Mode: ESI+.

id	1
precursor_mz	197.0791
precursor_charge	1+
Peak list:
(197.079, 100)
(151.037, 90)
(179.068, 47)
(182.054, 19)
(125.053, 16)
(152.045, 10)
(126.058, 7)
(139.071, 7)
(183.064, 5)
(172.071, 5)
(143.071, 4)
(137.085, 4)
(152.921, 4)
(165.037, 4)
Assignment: C10H13O4+; most likely C10H12O4 as [M+H]+. No structure assigned. Observed at 2.3 min.
Possible structures for C10H12O4 [M+H]+ (probability): beta-Hydroxypropiovanillone, COc1cc(C(=O)CCO)ccc1O: 0.34; Ethyl vanillate, CCOC(=O)c1ccc(O)c(OC)c1: 0.05; 2,4'-dihydroxy-3'-methoxypropiophenone, COc1cc(C(=O)C(C)O)ccc1O: 0.03; none of these: 0.58

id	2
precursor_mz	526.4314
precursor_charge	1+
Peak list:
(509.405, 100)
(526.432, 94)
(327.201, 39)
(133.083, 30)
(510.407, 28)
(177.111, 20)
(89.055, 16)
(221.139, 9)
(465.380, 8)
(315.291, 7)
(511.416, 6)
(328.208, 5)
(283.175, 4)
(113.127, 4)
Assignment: Main product ions: 509.405 C27H57O8+, 465.380 C25H53O7+, 327.201 C14H31O8+, 283.175 C12H27O7+. C27H60NO8+; most likely C27H56O8 as [M+NH4]+. No structure assigned. Class: Organooxygen compounds. Observed at 5.0 min.
Possible structures for C27H56O8 [M+NH4]+ (probability): CCCCCCCCCCCCCOCCOCCOCCOCCOCCOCCOCCO: 0.23; CC(C)CCCCCCCCCCOCCOCCOCCOCCOCCOCCOCCO: 0.16; none of these: 0.61

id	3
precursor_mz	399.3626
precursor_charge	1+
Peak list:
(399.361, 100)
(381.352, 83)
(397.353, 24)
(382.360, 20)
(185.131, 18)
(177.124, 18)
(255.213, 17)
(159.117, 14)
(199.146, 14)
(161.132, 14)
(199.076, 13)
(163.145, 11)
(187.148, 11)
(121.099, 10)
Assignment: Peaks explained: 381.352 C28H45+, 199.146 C15H19+, 187.148 C14H19+, 185.131 C14H17+, 161.132 C12H17+, 159.117 C12H15+. Ion formula C28H47O+; adduct and structure open. Class: Steroids and steroid derivatives. Observed at 5.8 min.
Possible structures for C28H46O [M+H]+ (probability): campesta-7,22E-dien-3beta-ol, CC(C)C(C)C=CC(C)C1CCC2C3=CCC4CC(O)CCC4(C)C3CCC21C: 0.18; Dihydrotachysterol, CC1CCC(O)CC1=CC=C1CCCC2(C)C1CCC2C(C)C=CC(C)C(C)C: 0.12; C=CC(C)CCCC(C)C1CCC2C3CC=C4CC(O)CCC4(C)C3CCC12C: 0.10; Brassicasterol, CC(C)C(C)C=CC(C)C1CCC2C3CC=C4CC(O)CCC4(C)C3CCC12C: 0.05; none of these: 0.55

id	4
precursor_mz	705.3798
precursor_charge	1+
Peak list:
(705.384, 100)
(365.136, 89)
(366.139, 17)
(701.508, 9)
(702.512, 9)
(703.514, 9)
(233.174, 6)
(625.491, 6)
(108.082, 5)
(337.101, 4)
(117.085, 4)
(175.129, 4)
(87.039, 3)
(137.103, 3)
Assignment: C43H50FN4O4+ fits the precursor and fragments; [M+H]+ of C43H49FN4O4. Structure not assigned. Observed at 6.2 min.

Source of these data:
Species: Homo sapiens
Mass spectrometer: maXis
Clinical group: healthy
Material: skin
Project: DrugMetabolism
Tags: fecal, urine, skin, healthy subjects, drug metabolism
